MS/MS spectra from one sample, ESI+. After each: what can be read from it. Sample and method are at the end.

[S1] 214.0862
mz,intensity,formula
70.0667,2,
102.0444,2,
115.0557,10,
127.0551,6,C10H7+ (C3H5NO2 lost)
128.0606,5,
139.0537,4,C11H7+ (C2H5NO2 lost)
140.0598,3,
140.1086,2,
141.0686,33,
142.0786,3,
154.0654,16,C11H8N+ (C2H4O2 lost)
155.0743,6,
156.0790,9,
166.0665,9,C12H8N+ (CH4O2 lost)
167.0731,30,
168.0800,41,C12H10N+ (CH2O2 lost)
168.1053,4,
169.0882,46,
170.0945,6,
196.0745,6,C13H10NO+ (H2O lost)
196.0966,5,
198.1028,3,
198.1131,3,
214.0856,100,precursor
Call: Ion C13H12NO2+, likely [M+H]+ of C13H11NO2; structure open. (p = 0.97). RT 3.2 min.

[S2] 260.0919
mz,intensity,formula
53.0403,6,
81.0354,24,
86.0962,5,
91.0548,18,C7H7+
115.0534,9,C9H7+
118.0671,7,
119.0502,36,C8H7O+
128.0615,8,
131.0480,15,C9H7O+
133.0512,4,
141.0682,10,
146.0596,100,C9H8NO+
148.0753,15,C9H10NO+
152.0601,11,
153.0770,4,
156.0808,3,
157.0635,12,
158.0618,6,
167.0706,6,C9H11O3+ (C5H3NO lost)
168.0816,3,
169.0666,10,
170.0602,7,C11H8NO+ (C3H6O3 lost)
171.0777,6,
172.0739,3,
174.0537,7,C10H8NO2+ (C4H6O2 lost)
186.0940,4,
192.0709,4,
196.0765,14,C13H10NO+ (CH2O2 + H2O lost)
197.0614,23,C13H9O2+ (CH5NO2 lost)
198.0668,5,
214.0870,17,C13H12NO2+ (CH2O2 lost)
216.1097,4,
225.0546,20,C14H9O3+ (H2O + NH3 lost)
242.0820,11,C14H12NO3+ (H2O lost)
243.0606,3,
260.0905,10,precursor
Call: Ion C14H14NO4+, likely [M+H]+ of C14H13NO4; structure open. (p = 0.97). RT 3.2 min.

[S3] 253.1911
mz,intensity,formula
55.0583,4,
60.0474,19,
70.0641,4,
77.0376,8,C6H5+
84.0813,3,
93.0698,4,
103.0543,18,C8H7+
109.0779,7,
120.0814,100,C8H10N+
121.0772,5,C7H9N2+
122.0823,12,
123.0911,23,C7H11N2+
130.0663,5,C9H8N+
131.0532,5,
132.0773,4,
135.0493,5,
135.0908,10,C8H11N2+
136.0795,3,
137.1065,6,C8H13N2+
144.0812,6,
147.0935,7,
149.0636,3,
150.1133,4,
161.1159,4,
165.1024,15,C9H13N2O+ (C5H12O lost)
166.0859,26,C9H12NO2+ (C5H13N lost)
175.0944,7,
179.0860,6,
182.1120,3,
183.1120,38,C9H15N2O2+ (C5H10 lost)
189.0986,3,
193.1681,19,
207.0906,16,
207.1129,10,
235.1150,26,
253.1907,84,precursor
Call: Composition C14H25N2O2+; not identified further. (p = 0.91). RT 3.1 min.

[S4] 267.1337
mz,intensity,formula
56.0522,16,
57.0358,7,
74.0619,55,
77.0409,4,
84.0473,3,
91.0551,5,C7H7+
93.0704,4,C7H9+
103.0549,16,C8H7+
118.0663,3,
120.0810,100,C8H10N+
158.0963,3,
166.0862,31,C9H12NO2+
176.1049,4,
203.1188,4,
221.1258,6,
249.1266,3,
267.1356,8,precursor
Call: [M+H]+ of C13H18N2O4: H-Thr-Phe-OH, CC(O)C(N)C(=O)NC(Cc1ccccc1)C(=O)O, or an isomer much like it. (p = 0.91). RT 3.1 min.
Possible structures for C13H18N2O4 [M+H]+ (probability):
- H-Thr-Phe-OH, CC(O)C(N)C(=O)NC(Cc1ccccc1)C(=O)O: 0.91
- something else: 0.09

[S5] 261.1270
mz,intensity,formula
56.0526,3,
69.0721,8,
70.0683,3,
73.0414,3,
84.0467,9,
85.0411,9,
86.0974,4,
96.0811,5,C6H10N+
97.0658,7,C6H9O+
101.0717,7,C4H9N2O+
107.0514,5,C4H11OS+
113.1070,6,C6H13N2+
141.1010,17,
152.1061,9,C9H14NO+
169.1329,31,C9H17N2O+ (C2H4O2S lost)
197.1282,100,C10H17N2O2+ (CH4OS lost)
261.1231,5,
Call: Ion C11H21N2O3S+, likely [M+H]+ of C11H20N2O3S; structure open. Class: Carboxylic acids and derivatives. (p = 0.98). RT 3.2 min.

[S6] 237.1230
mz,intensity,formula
77.0403,7,
93.0695,3,
103.0553,21,C8H7+
120.0812,100,C8H10N+
131.0504,3,
166.0861,28,C9H12NO2+ (C3H5NO lost)
Call: Ion C12H17N2O3+, likely [M+H]+ of C12H16N2O3; structure open. (p = 0.97). RT 3.2 min.
Possible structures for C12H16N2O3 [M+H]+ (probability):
- 2-(ethylcarbamoylamino)-3-phenylpropanoic acid, CCNC(=O)NC(Cc1ccccc1)C(=O)O: 0.14
- Ala-phe, CC(N)C(=O)NC(Cc1ccccc1)C(=O)O: 0.11
- beta-Ala-Phe, NCCC(=O)NC(Cc1ccccc1)C(=O)O: 0.05
- something else: 0.70

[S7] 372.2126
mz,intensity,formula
70.0662,7,C4H8N+
72.0827,6,
73.0494,4,
84.0812,17,C5H10N+
98.0607,3,
116.0709,10,C5H10NO2+
130.0862,100,C6H12NO2+
197.1337,3,
215.1425,3,
217.1353,3,
229.1544,38,C11H21N2O3+
245.1308,8,
251.9693,6,
257.1483,10,C12H21N2O4+
267.0034,4,
267.9961,14,
282.0517,4,
309.1626,5,
354.1973,10,
356.0670,5,
Call: Ion C17H30N3O6+, likely [M+H]+ of C17H29N3O6; structure open. (p = 0.94). RT 3.1 min.

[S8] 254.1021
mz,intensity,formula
65.0399,8,
77.0409,9,
79.0559,5,
80.0519,5,
91.0554,42,C7H7+
93.0596,6,
95.0491,5,C6H7O+
103.0552,9,C8H7+
105.0690,21,C8H9+
107.0508,8,
118.0645,3,
119.0477,21,
120.0752,9,
121.0255,5,
121.0733,10,
123.0428,16,
123.0874,10,
134.0954,8,C9H12N+
136.0743,100,
138.1114,4,
147.0466,8,
162.0914,3,
165.0616,4,
165.0900,8,C10H13O2+ (C2H3NO3 lost)
166.0878,5,
166.1002,5,
176.1060,4,C11H14NO+ (CH2O4 lost)
180.0874,7,
183.1104,8,
184.1153,5,
184.1246,7,
190.0469,8,
194.0582,4,
208.0999,19,
236.0970,5,
236.1270,17,
Call: Composition C12H16NO5+; not identified further. (p = 0.95). RT 3.1 min.

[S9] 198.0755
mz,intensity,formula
54.0004,3,
66.0364,9,
67.0185,4,
68.0523,13,
69.0359,32,
87.0452,35,C4H7O2+
94.0298,45,C5H4NO+
112.0395,66,C5H6NO2+ (C4H6O2 lost)
124.0395,25,C6H6NO2+ (C3H6O2 lost)
152.0707,100,C8H10NO2+ (CH2O2 lost)
180.0666,47,C9H10NO3+ (H2O lost)
Call: Ion C9H12NO4+, likely [M+H]+ of C9H11NO4; structure open. (p = 0.94). RT 3.1 min.

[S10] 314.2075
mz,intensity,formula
55.0577,4,
70.0669,84,
72.0820,22,C4H10N+
116.0697,4,
169.1325,14,C9H17N2O+
171.1499,4,C9H19N2O+
197.1270,9,
215.1391,100,C10H19N2O3+ (C5H9NO lost)
314.2075,12,precursor
Call: Ion C15H28N3O4+, likely [M+H]+ of C15H27N3O4; structure open. (p = 0.99). RT 3.0 min.
Possible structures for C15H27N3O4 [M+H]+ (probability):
- Val-Pro-Val, CC(C)C(N)C(=O)N1CCCC1C(=O)NC(C(=O)O)C(C)C: 0.22
- Pro-Val-Val, CC(C)C(NC(=O)C(NC(=O)C1CCCN1)C(C)C)C(=O)O: 0.08
- Val-Val-Pro, CC(C)C(N)C(=O)NC(C(=O)N1CCCC1C(=O)O)C(C)C: 0.06
- something else: 0.64

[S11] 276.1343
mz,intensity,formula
77.0389,4,
84.0450,25,C4H6NO+
91.0550,9,C7H7+
93.0704,3,
103.0553,16,C8H7+
120.0811,100,C8H10N+
170.0867,3,
186.0892,19,
231.1094,43,
259.1056,18,
259.1280,4,
Call: Composition C14H18N3O3+; not identified further. (p = 1.00). RT 3.1 min.
Possible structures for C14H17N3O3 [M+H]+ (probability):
- Cyclo(S-Phe-S-Gln), NC(=O)CCC1NC(=O)C(Cc2ccccc2)NC1=O: 0.30
- something else: 0.70

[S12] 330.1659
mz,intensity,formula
56.0522,5,
60.0470,20,
69.0712,11,
70.0650,7,C4H8N+
72.0820,20,C4H10N+
74.0612,9,C3H8NO+
84.0448,44,C4H6NO+
86.0973,50,C5H12N+
88.0414,5,
106.0505,35,C3H8NO3+
112.0749,4,
116.0733,4,
118.0876,10,C5H12NO2+
129.0667,30,C5H9N2O2+
138.0911,10,C8H12NO+
139.0885,5,
140.0704,26,C7H10NO2+
167.0825,6,C8H11N2O2+
168.0590,3,
169.1387,4,
170.0756,4,
171.1136,6,C8H15N2O2+
185.0923,11,C8H13N2O3+
195.0761,4,C9H11N2O3+
197.1288,100,C10H17N2O2+
219.1297,5,
219.1443,3,
225.1205,4,
294.1300,3,
312.1549,6,C14H22N3O5+ (H2O lost)
312.1943,5,
Call: Composition C14H24N3O6+; not identified further. (p = 1.00). RT 3.0 min.

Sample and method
Source given for the study: vinegar
Instrument: Agilent 5977B,  TripleTOF5600
Material: commercial vinegar
Dataset: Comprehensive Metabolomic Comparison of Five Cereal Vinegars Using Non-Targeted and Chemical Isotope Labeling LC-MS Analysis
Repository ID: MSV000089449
